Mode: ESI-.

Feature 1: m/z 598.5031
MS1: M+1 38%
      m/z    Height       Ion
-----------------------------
 218.8891        45
 253.2151        52 C16H29O2-
 280.2631        98 C18H34NO-
 296.2582        68 C18H34NO2-
 298.2740        62 C18H36NO2-
 352.2366        48
 460.0752        55
 494.4195        51 C30H56NO4-
 522.4876       150 C33H64NO3-
 552.4980      1000 C34H66NO4-
Result: Composition C35H68NO6-; not identified further. (p = 1.00). Elutes at 366 s. Energy setting: 35.

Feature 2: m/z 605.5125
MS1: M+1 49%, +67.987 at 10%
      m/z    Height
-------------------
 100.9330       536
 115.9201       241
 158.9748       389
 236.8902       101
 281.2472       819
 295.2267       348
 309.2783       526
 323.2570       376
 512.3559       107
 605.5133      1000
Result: Unassigned. Elutes at 319 s. Energy setting: 35.

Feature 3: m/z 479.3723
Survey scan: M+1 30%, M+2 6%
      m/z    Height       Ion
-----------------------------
 108.0212       394
 137.0965        58 C9H13O-
 165.0914      1000 C10H13O2-
 435.3824       321 C28H51O3-
 479.3724       745 C29H51O5- precursor
Result: Likely formula C29H52O5 ([M-H]-, ion C29H51O5-). (p = 0.99). Elutes at 331 s. Energy setting: 35.

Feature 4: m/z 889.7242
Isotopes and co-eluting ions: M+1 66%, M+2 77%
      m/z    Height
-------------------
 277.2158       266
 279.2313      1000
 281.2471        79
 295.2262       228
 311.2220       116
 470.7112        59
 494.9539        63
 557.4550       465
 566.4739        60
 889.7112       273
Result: Unknown. Elutes at 345 s. Energy setting: 35.

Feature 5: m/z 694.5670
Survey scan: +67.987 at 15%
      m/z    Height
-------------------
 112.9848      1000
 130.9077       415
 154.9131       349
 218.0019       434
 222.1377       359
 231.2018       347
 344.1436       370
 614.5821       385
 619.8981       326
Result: Unknown. Elutes at 302 s. Energy setting: 35.

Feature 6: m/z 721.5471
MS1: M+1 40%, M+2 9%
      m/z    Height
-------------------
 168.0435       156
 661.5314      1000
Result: Fragments are those of a sphingomyelin. Mass fits SM 32:0;O2, C37H77N2O6P, as [M+HCOO]-. Elutes at 343 s. Energy setting: 35.

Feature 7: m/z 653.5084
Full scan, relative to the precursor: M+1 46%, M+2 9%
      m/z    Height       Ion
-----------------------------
 228.8657        98
 241.2163       367 C15H29O2-
 286.2765        92 C17H36NO2-
 381.2739       309 C21H37N2O4-
 411.2841       249 C22H39N2O5-
 544.6028        91
 647.4351        89
 653.5093      1000 C37H69N2O7- precursor
Result: Likely formula C37H70N2O7 ([M-H]-, ion C37H69N2O7-). Likely class: Carboxylic acids and derivatives. (p = 0.92). Elutes at 301 s. Energy setting: 35.
Structure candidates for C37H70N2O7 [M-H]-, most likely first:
- CC(C)CCCCCCCCCCCC(=O)OC(CCCCCCCCCCCC(C)C)CC(=O)NCC(=O)NC(CO)C(=O)O 0.26
- NAGlySer 15:0/17:0, CCCCCCCCCCCCCCC(=O)OC(CCCCCCCC)CCCCCCCC(=O)NCC(=O)NC(CO)C(=O)O 0.12
- something else 0.62

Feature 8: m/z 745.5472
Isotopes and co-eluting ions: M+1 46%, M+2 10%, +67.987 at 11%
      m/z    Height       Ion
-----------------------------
 168.0422       173 C4H11NO4P-
 685.5255      1000 C38H74N2O6P-
Result: [M+HCOO]- of SM 34:2;O2, C39H77N2O6P. (p = 0.95). Elutes at 327 s. Energy setting: 35.

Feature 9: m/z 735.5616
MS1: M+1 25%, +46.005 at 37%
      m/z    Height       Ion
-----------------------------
 168.0425       269 C4H11NO4P-
 212.2335       140
 272.3391       147
 344.1971       169 C17H31NO4P-
 348.3695       147
 372.2908       142 C24H38NO2-
 391.7521       153
 521.9539       168
 611.1502       148
 675.5410      1000 C37H76N2O6P-
Result: sphingomyelin; SM 33:0;O2; C38H79N2O6P; [M+HCOO]-. Only the total of carbons and double bonds is known. Elutes at 375 s. Energy setting: 35.

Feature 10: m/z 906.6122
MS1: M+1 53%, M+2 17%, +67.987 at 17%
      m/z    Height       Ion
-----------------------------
 536.5024        76 C34H66NO3-
 698.5549        46 C40H76NO8-
 860.6062      1000 C46H86NO13-
Result: Composition C47H88NO15-; not identified further. Likely class: Sphingolipids. (p = 0.99). Elutes at 382 s. Energy setting: 35.

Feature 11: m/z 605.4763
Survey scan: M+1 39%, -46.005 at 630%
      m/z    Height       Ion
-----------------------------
 279.2316      1000 C18H31O2-
 297.2421        68 C18H33O3-
 559.4707       526 C36H63O4-
Result: Composition C37H65O6-; not identified further. Likely class: Fatty Acyls. (p = 0.97). Elutes at 377 s. Energy setting: 35.

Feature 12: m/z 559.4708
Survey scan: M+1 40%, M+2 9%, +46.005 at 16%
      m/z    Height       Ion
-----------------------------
 112.9850        42
 277.2160        44 C18H29O2-
 279.2316      1000 C18H31O2-
 297.2420        70 C18H33O3-
 559.4706       308 C36H63O4- precursor
Result: Composition C36H63O4-; not identified further. Likely class: Fatty Acyls. (p = 1.00). Elutes at 377 s. Energy setting: 35.

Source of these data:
Species: Homo sapiens
Instrument: Obitrap ID-X Tribrid
Sample metadata: material: tibial bone; time: 872 days post-mortem; decomposition stage: Skeletonised; method: HILIC, negative ESI, metabolomics; clinical group: deceased body donor
Study: The “ForensOMICS” approach to forensic post-mortem interval estimation: combining metabolomics, lipidomics and proteomics for the analysis human skeletal remains
Repository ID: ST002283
